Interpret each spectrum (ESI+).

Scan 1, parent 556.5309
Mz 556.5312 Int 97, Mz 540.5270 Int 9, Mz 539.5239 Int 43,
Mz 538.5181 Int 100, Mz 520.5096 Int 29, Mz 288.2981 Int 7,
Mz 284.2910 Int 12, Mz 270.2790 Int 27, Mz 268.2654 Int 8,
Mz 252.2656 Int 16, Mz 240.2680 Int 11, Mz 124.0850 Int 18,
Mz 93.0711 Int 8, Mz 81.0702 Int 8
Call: C34H70NO4+; most likely C34H69NO4 as [M+H]+. No structure assigned. tR 492 s.
Fragment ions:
m/z 556.5312 precursor
m/z 538.5181 C34H68NO3+
m/z 520.5096 C34H66NO2+
m/z 270.2790 C17H36NO+
m/z 240.2680 C16H34N+
m/z 81.0702 C6H9+

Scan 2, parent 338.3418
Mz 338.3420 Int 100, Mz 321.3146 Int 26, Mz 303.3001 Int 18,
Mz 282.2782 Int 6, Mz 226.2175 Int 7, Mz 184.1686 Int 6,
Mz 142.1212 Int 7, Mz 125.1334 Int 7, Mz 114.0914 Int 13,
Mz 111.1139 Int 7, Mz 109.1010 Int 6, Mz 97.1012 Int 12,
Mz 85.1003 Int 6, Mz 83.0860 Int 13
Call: C22H44NO+; most likely C22H43NO as [M+H]+. No structure assigned. tR 444 s.
Fragment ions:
m/z 338.3420 precursor
m/z 321.3146 C22H41O+
m/z 282.2782 C18H36NO+
m/z 226.2175 C14H28NO+
m/z 184.1686 C11H22NO+
m/z 125.1334 C9H17+
m/z 114.0914 C6H12NO+
m/z 109.1010 C8H13+
m/z 97.1012 C7H13+
m/z 85.1003 C6H13+
m/z 83.0860 C6H11+

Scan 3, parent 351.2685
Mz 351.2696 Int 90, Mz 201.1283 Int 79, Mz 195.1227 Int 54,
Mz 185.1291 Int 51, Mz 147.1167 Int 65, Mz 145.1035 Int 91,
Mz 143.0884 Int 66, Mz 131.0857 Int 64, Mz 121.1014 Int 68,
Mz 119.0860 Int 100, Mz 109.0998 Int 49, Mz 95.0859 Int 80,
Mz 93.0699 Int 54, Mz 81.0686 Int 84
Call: Ion formula C25H35O+; adduct and structure open. tR 459 s.
Fragment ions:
m/z 351.2696 precursor
m/z 201.1283 C14H17O+
m/z 147.1167 C11H15+
m/z 131.0857 C10H11+
m/z 121.1014 C9H13+
m/z 119.0860 C9H11+
m/z 95.0859 C7H11+
m/z 93.0699 C7H9+

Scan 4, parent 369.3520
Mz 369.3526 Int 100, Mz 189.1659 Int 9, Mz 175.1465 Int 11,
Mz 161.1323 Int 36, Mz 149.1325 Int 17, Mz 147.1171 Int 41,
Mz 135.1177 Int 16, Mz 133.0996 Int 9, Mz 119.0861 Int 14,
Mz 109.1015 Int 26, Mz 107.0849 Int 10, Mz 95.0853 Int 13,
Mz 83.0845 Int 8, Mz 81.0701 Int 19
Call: Ion formula C27H45+; adduct and structure open. tR 546 s.
Fragment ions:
m/z 369.3526 precursor
m/z 161.1323 C12H17+
m/z 149.1325 C11H17+
m/z 147.1171 C11H15+
m/z 135.1177 C10H15+
m/z 119.0861 C9H11+
m/z 109.1015 C8H13+
m/z 107.0849 C8H11+
m/z 95.0853 C7H11+
m/z 83.0845 C6H11+
m/z 81.0701 C6H9+

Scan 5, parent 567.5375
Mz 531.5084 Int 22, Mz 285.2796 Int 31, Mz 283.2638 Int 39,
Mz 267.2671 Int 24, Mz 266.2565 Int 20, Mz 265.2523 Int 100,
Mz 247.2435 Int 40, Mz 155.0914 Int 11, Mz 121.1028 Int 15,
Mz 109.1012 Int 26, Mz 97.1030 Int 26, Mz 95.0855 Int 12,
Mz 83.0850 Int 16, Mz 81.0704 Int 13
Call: Ion formula C36H71O4+; adduct and structure open. Likely class: Fatty Acyls. tR 546 s.
Fragment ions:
m/z 285.2796 C18H37O2+
m/z 283.2638 C18H35O2+
m/z 267.2671 C18H35O+
m/z 265.2523 C18H33O+
m/z 247.2435 C18H31+
m/z 109.1012 C8H13+
m/z 95.0855 C7H11+
m/z 83.0850 C6H11+
m/z 81.0704 C6H9+

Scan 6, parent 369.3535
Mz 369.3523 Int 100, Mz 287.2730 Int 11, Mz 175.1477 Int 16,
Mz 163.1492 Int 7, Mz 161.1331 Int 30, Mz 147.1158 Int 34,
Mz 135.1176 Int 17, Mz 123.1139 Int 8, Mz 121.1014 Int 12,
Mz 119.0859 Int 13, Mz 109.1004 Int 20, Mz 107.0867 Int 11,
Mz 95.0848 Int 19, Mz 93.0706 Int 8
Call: Ion formula C27H45+; adduct and structure open. tR 550 s.
Fragment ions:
m/z 369.3523 precursor
m/z 287.2730 C21H35+
m/z 175.1477 C13H19+
m/z 161.1331 C12H17+
m/z 147.1158 C11H15+
m/z 135.1176 C10H15+
m/z 121.1014 C9H13+
m/z 119.0859 C9H11+
m/z 109.1004 C8H13+
m/z 95.0848 C7H11+
m/z 93.0706 C7H9+

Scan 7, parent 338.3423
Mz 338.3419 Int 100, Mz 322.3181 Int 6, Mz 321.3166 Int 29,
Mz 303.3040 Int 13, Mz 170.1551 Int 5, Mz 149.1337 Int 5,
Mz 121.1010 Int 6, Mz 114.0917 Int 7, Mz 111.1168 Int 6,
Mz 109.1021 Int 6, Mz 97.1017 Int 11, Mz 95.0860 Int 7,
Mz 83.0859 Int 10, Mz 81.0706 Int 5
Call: C22H43NO, seen as [M+H]+: FA 22:1 amide. The chain is known only by its carbons and double bonds. tR 446 s.
Fragment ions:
m/z 338.3419 precursor
m/z 321.3166 C22H41O+
m/z 303.3040 C22H39+
m/z 121.1010 C9H13+
m/z 114.0917 C6H12NO+
m/z 111.1168 C8H15+
m/z 109.1021 C8H13+
m/z 97.1017 C7H13+
m/z 95.0860 C7H11+
m/z 83.0859 C6H11+
m/z 81.0706 C6H9+

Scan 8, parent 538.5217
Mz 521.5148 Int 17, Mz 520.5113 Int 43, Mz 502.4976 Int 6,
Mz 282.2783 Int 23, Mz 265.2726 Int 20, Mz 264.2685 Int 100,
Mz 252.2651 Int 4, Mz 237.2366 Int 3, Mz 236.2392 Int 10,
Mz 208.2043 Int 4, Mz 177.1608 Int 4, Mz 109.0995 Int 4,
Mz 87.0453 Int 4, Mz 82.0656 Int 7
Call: Cer 18:1;O2/16:0, C34H67NO3, [M+H]+; ceramide by its class-specific fragments. tR 532 s.
Fragment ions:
m/z 520.5113 C34H66NO2+
m/z 502.4976 C34H64NO+
m/z 282.2783 C18H36NO+
m/z 264.2685 C18H34N+
m/z 82.0656 C5H8N+

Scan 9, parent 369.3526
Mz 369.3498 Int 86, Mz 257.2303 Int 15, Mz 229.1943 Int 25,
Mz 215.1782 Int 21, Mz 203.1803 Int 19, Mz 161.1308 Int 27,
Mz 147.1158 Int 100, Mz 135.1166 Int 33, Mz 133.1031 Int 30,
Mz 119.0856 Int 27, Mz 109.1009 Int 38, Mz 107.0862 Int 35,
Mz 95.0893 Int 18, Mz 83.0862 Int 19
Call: Ion formula C27H45+; adduct and structure open. tR 543 s.
Fragment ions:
m/z 369.3498 precursor
m/z 229.1943 C17H25+
m/z 215.1782 C16H23+
m/z 203.1803 C15H23+
m/z 147.1158 C11H15+
m/z 135.1166 C10H15+
m/z 119.0856 C9H11+
m/z 109.1009 C8H13+
m/z 107.0862 C8H11+
m/z 83.0862 C6H11+

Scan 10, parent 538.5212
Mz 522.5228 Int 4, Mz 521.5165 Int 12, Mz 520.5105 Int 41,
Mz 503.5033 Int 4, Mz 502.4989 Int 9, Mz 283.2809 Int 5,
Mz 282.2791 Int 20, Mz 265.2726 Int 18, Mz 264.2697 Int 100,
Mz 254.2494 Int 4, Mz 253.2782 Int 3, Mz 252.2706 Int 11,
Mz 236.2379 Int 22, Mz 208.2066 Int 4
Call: [M+H]+ of Cer 18:1;O2/16:0, C34H67NO3 (rule-based lipid annotation). Double-bond positions are not determined. tR 533 s.
Fragment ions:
m/z 520.5105 C34H66NO2+
m/z 502.4989 C34H64NO+
m/z 282.2791 C18H36NO+
m/z 264.2697 C18H34N+
m/z 236.2379 C16H30N+

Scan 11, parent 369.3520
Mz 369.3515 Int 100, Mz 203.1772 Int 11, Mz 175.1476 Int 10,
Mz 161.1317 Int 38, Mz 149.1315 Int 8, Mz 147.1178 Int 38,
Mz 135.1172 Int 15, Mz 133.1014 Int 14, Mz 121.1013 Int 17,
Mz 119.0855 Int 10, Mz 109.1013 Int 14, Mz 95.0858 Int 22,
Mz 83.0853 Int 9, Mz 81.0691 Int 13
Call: Ion formula C27H45+; adduct and structure open. tR 546 s.
Fragment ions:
m/z 369.3515 precursor
m/z 175.1476 C13H19+
m/z 161.1317 C12H17+
m/z 149.1315 C11H17+
m/z 147.1178 C11H15+
m/z 135.1172 C10H15+
m/z 133.1014 C10H13+
m/z 121.1013 C9H13+
m/z 119.0855 C9H11+
m/z 109.1013 C8H13+
m/z 95.0858 C7H11+
m/z 83.0853 C6H11+
m/z 81.0691 C6H9+

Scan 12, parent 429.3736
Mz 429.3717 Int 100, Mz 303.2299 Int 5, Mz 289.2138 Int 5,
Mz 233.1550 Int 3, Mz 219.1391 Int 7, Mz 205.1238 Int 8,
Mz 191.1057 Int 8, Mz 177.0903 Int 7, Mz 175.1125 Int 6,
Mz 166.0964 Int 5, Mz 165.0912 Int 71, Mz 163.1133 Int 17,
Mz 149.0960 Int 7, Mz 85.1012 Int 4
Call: Ion formula C29H49O2+; adduct and structure open. Likely class: Prenol lipids. tR 493 s.
Fragment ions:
m/z 429.3717 precursor
m/z 303.2299 C20H31O2+
m/z 233.1550 C15H21O2+
m/z 219.1391 C14H19O2+
m/z 191.1057 C12H15O2+
m/z 177.0903 C11H13O2+
m/z 175.1125 C12H15O+
m/z 165.0912 C10H13O2+
m/z 149.0960 C10H13O+
m/z 85.1012 C6H13+
Candidates, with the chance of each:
12% Cc1c(C)c2c(c(C)c1O)C=CC(C)(CCCC(C)CCCC(C)CCCC(C)C)O2 as [M+H]+
9% Tocopherylquinone, CC1=C(C)C(=O)C(CCC(C)(O)CCCC(C)CCCC(C)CCCC(C)C)=C(C)C1=O as [M+H-H2O]+
4% Cc1c(C)c2c(c(C)c1O)CCC(C)(CCCC(C)CCCC(C)CCCC(C)(C)O)O2 as [M+H-H2O]+
3% 13-hydroxy-alpha-tocopherol, Cc1c(C)c2c(c(C)c1O)CCC(C)(CCCC(C)CCCC(C)CCCC(C)CO)O2 as [M+H-H2O]+
72% something else

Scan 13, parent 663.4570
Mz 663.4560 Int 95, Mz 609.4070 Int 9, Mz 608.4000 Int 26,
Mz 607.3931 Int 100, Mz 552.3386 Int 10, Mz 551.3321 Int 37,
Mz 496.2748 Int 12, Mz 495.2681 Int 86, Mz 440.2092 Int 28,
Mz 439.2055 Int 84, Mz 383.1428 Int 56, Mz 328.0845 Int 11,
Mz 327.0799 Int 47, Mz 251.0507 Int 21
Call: C42H63O4P, seen as [M+H]+. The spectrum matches Tris(2,4-di-tert-butylphenyl)phosphate, CC(C)(C)c1ccc(OP(=O)(Oc2ccc(C(C)(C)C)cc2C(C)(C)C)Oc2ccc(C(C)(C)C)cc2C(C)(C)C)c(C(C)(C)C)c1 (MSI level 2). tR 561 s.
Fragment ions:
m/z 663.4560 precursor
m/z 608.4000 C38H57O4P+•
m/z 607.3931 C38H56O4P+
m/z 496.2748 C30H41O4P+•
m/z 495.2681 C30H40O4P+
m/z 439.2055 C26H32O4P+
m/z 383.1428 C22H24O4P+

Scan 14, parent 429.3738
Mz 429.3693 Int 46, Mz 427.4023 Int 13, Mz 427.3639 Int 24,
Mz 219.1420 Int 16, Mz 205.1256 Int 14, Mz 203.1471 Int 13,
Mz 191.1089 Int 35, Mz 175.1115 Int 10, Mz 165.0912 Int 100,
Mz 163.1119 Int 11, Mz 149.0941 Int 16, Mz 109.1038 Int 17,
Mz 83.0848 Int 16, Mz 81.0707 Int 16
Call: Ion formula C29H49O2+; adduct and structure open. tR 505 s.
Fragment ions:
m/z 429.3693 precursor
m/z 175.1115 C12H15O+
m/z 165.0912 C10H13O2+
m/z 163.1119 C11H15O+
m/z 83.0848 C6H11+
m/z 81.0707 C6H9+

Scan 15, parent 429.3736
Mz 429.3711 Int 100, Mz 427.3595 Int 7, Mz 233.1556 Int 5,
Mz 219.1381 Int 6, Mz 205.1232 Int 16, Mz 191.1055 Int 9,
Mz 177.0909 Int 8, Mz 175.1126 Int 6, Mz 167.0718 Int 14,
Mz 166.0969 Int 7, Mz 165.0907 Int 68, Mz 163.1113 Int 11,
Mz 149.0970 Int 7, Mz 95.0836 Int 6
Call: Ion formula C29H49O2+; adduct and structure open. tR 497 s.
Fragment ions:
m/z 429.3711 precursor
m/z 219.1381 C14H19O2+
m/z 205.1232 C13H17O2+
m/z 191.1055 C12H15O2+
m/z 177.0909 C11H13O2+
m/z 175.1126 C12H15O+
m/z 165.0907 C10H13O2+
m/z 163.1113 C11H15O+
m/z 149.0970 C10H13O+

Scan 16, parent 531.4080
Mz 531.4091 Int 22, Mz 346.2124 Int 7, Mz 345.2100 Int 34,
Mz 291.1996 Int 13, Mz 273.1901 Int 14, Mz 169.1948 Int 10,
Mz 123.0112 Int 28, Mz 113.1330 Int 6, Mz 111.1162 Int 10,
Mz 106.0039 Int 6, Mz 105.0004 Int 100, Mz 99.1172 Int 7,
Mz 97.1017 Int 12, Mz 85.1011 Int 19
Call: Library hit: CCCCCCCCCCCCOC(=O)CCSCCC(=O)OCCCCCCC(O)CCCCC; C30H58O5S; [M+H]+. Branching and double-bond position are not determined by this spectrum. tR 487 s.
Fragment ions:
m/z 531.4091 precursor
m/z 345.2100 C18H33O4S+
m/z 291.1996 C15H31O3S+
m/z 169.1948 C12H25+
m/z 123.0112 C3H7O3S+
m/z 113.1330 C8H17+
m/z 111.1162 C8H15+
m/z 105.0004 C3H5O2S+
m/z 99.1172 C7H15+
m/z 97.1017 C7H13+
m/z 85.1011 C6H13+

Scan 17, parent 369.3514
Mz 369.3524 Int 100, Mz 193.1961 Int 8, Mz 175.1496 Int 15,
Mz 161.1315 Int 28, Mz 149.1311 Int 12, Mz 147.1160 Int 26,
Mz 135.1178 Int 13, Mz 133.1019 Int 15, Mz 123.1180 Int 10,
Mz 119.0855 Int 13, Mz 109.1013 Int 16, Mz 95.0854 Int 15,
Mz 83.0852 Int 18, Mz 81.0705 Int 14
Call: Ion formula C27H45+; adduct and structure open. Likely class: Steroids and steroid derivatives. tR 549 s.
Fragment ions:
m/z 369.3524 precursor
m/z 193.1961 C14H25+
m/z 161.1315 C12H17+
m/z 147.1160 C11H15+
m/z 135.1178 C10H15+
m/z 133.1019 C10H13+
m/z 119.0855 C9H11+
m/z 109.1013 C8H13+
m/z 95.0854 C7H11+
m/z 83.0852 C6H11+
m/z 81.0705 C6H9+

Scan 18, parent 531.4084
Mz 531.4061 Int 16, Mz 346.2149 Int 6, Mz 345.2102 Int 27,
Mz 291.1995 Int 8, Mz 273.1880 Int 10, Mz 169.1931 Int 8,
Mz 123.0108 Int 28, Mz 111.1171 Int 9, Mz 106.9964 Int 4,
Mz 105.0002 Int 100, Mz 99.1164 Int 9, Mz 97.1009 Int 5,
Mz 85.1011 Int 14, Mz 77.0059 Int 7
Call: C30H58O5S, [M+H]+, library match (level 2). SMILES CCCCCCCCCCCCOC(=O)CCSCCC(=O)OCCCCCCC(O)CCCCC Chain, branch and double-bond positions are not determined. tR 486 s.
Fragment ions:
m/z 531.4061 precursor
m/z 345.2102 C18H33O4S+
m/z 291.1995 C15H31O3S+
m/z 273.1880 C15H29O2S+
m/z 123.0108 C3H7O3S+
m/z 111.1171 C8H15+
m/z 105.0002 C3H5O2S+
m/z 99.1164 C7H15+
m/z 97.1009 C7H13+
m/z 85.1011 C6H13+
m/z 77.0059 C2H5OS+

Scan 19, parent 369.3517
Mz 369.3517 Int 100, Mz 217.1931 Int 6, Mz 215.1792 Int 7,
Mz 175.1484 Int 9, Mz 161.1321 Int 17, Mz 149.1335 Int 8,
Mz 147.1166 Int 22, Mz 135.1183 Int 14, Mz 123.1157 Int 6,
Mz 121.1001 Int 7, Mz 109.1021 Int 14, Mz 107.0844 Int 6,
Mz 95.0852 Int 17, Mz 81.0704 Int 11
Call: Ion formula C27H45+; adduct and structure open. tR 550 s.
Fragment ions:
m/z 369.3517 precursor
m/z 215.1792 C16H23+
m/z 175.1484 C13H19+
m/z 161.1321 C12H17+
m/z 147.1166 C11H15+
m/z 123.1157 C9H15+
m/z 121.1001 C9H13+
m/z 109.1021 C8H13+
m/z 107.0844 C8H11+
m/z 95.0852 C7H11+
m/z 81.0704 C6H9+

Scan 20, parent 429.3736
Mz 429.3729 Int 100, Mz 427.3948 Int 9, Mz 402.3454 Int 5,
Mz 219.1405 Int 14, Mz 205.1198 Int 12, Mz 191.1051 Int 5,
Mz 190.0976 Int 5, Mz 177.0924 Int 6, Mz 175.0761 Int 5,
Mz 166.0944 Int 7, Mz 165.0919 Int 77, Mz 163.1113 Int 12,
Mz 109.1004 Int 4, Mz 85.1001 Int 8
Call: Ion formula C29H49O2+; adduct and structure open. tR 530 s.
Fragment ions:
m/z 429.3729 precursor
m/z 175.0761 C11H11O2+
m/z 165.0919 C10H13O2+
m/z 163.1113 C11H15O+
m/z 109.1004 C8H13+
m/z 85.1001 C6H13+

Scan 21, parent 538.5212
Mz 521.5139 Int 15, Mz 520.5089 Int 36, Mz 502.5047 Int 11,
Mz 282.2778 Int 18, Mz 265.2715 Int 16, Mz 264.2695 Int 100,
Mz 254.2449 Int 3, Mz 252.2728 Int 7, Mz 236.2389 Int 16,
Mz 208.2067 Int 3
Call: Head-group and chain ions give ceramide: Cer 18:1;O2/16:0, C34H67NO3, [M+H]+. Double-bond positions are not determined. tR 532 s.
Fragment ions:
m/z 520.5089 C34H66NO2+
m/z 282.2778 C18H36NO+
m/z 264.2695 C18H34N+

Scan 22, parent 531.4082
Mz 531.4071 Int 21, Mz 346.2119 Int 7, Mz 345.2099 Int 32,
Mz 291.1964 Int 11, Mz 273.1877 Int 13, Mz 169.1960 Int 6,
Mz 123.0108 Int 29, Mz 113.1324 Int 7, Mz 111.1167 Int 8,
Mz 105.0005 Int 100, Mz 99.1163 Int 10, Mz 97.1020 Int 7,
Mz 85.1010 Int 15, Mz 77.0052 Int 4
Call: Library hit: CCCCCCCCCCCCOC(=O)CCSCCC(=O)OCCCCCCC(O)CCCCC; C30H58O5S; [M+H]+. The spectrum does not place double bonds or branches. tR 488 s.
Fragment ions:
m/z 531.4071 precursor
m/z 345.2099 C18H33O4S+
m/z 291.1964 C18H27O3+
m/z 273.1877 C15H29O2S+
m/z 169.1960 C12H25+
m/z 123.0108 C3H7O3S+
m/z 113.1324 C8H17+
m/z 111.1167 C8H15+
m/z 105.0005 C3H5O2S+
m/z 99.1163 C7H15+
m/z 97.1020 C7H13+
m/z 85.1010 C6H13+
m/z 77.0052 C2H5OS+

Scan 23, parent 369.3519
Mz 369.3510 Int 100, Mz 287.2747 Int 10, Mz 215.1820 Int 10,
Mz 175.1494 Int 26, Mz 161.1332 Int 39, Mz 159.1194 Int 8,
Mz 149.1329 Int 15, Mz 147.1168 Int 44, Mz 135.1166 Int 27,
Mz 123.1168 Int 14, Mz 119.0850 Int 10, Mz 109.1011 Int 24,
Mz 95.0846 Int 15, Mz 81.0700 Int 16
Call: Ion formula C27H45+; adduct and structure open. tR 544 s.
Fragment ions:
m/z 369.3510 precursor
m/z 287.2747 C21H35+
m/z 161.1332 C12H17+
m/z 149.1329 C11H17+
m/z 147.1168 C11H15+
m/z 135.1166 C10H15+
m/z 123.1168 C9H15+
m/z 119.0850 C9H11+
m/z 109.1011 C8H13+
m/z 95.0846 C7H11+
m/z 81.0700 C6H9+

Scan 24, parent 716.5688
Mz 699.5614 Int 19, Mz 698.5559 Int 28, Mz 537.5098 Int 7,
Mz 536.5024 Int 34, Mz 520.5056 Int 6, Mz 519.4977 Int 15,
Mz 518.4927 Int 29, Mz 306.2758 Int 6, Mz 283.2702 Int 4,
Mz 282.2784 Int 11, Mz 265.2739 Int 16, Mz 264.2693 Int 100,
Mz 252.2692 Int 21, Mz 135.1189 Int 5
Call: C40H78NO9+; most likely C40H77NO9 as [M+H]+. No structure assigned. Likely class: Sphingolipids. tR 441 s.
Fragment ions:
m/z 698.5559 C40H76NO8+
m/z 536.5024 C34H66NO3+
m/z 520.5056 C34H66NO2+
m/z 518.4927 C34H64NO2+
m/z 282.2784 C18H36NO+
m/z 264.2693 C18H34N+
m/z 252.2692 C17H34N+

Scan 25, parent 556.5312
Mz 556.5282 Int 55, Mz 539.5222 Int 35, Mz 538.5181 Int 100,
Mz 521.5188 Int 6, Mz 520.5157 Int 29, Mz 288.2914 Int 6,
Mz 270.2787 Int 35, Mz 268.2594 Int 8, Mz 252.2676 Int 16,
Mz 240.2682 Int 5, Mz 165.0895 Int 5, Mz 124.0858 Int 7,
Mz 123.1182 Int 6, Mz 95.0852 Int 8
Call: C34H70NO4+; most likely C34H69NO4 as [M+H]+. No structure assigned. tR 492 s.
Fragment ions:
m/z 556.5282 precursor
m/z 538.5181 C34H68NO3+
m/z 288.2914 C17H38NO2+
m/z 270.2787 C17H36NO+
m/z 252.2676 C17H34N+
m/z 240.2682 C16H34N+
m/z 95.0852 C7H11+

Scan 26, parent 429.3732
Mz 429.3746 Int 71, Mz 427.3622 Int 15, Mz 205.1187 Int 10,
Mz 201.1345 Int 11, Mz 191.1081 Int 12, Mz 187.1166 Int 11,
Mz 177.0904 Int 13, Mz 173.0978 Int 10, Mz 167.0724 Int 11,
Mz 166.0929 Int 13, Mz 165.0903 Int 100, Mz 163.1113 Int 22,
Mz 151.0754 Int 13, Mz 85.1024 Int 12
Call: Ion formula C29H49O2+; adduct and structure open. tR 503 s.
Fragment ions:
m/z 429.3746 precursor
m/z 177.0904 C11H13O2+
m/z 165.0903 C10H13O2+
m/z 163.1113 C11H15O+
m/z 151.0754 C9H11O2+

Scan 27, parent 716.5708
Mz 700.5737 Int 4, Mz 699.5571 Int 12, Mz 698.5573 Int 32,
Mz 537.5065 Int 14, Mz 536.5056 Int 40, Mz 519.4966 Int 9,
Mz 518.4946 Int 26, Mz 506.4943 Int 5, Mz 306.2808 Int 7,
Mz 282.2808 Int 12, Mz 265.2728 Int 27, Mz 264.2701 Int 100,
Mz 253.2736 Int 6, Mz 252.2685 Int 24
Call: C40H78NO9+; most likely C40H77NO9 as [M+H]+. No structure assigned. Likely class: Sphingolipids. tR 442 s.
Fragment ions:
m/z 698.5573 C40H76NO8+
m/z 536.5056 C34H66NO3+
m/z 518.4946 C34H64NO2+
m/z 506.4943 C33H64NO2+
m/z 306.2808 C20H36NO+
m/z 282.2808 C18H36NO+
m/z 264.2701 C18H34N+
m/z 252.2685 C17H34N+

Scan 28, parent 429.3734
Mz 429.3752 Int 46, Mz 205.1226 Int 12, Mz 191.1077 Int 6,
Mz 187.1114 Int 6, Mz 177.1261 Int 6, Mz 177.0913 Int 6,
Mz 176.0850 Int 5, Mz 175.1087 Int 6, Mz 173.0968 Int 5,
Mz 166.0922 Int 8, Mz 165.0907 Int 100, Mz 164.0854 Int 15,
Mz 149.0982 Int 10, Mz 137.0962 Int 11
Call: Ion formula C29H49O2+; adduct and structure open. tR 545 s.
Fragment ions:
m/z 429.3752 precursor
m/z 205.1226 C13H17O2+
m/z 191.1077 C12H15O2+
m/z 187.1114 C13H15O+
m/z 177.0913 C11H13O2+
m/z 173.0968 C12H13O+
m/z 165.0907 C10H13O2+
m/z 137.0962 C9H13O+

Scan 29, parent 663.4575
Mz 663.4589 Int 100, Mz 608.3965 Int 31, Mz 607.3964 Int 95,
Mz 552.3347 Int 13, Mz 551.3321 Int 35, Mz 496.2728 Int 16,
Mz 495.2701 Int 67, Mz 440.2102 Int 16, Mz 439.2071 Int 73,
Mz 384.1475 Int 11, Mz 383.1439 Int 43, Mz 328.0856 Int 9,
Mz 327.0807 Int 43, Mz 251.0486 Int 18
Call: Unassigned. tR 560 s.

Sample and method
Sample origin: Homo sapiens
Mass spectrometer: maXis
Preparation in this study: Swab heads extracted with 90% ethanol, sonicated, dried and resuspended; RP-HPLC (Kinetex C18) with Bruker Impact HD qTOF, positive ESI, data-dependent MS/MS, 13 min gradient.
Material: feces (swab extract)
Extract: 90% ethanol
Method: RP C18 LC-MS/MS positive, maXis qTOF
Title: AMG 500 antibiotics 09222016
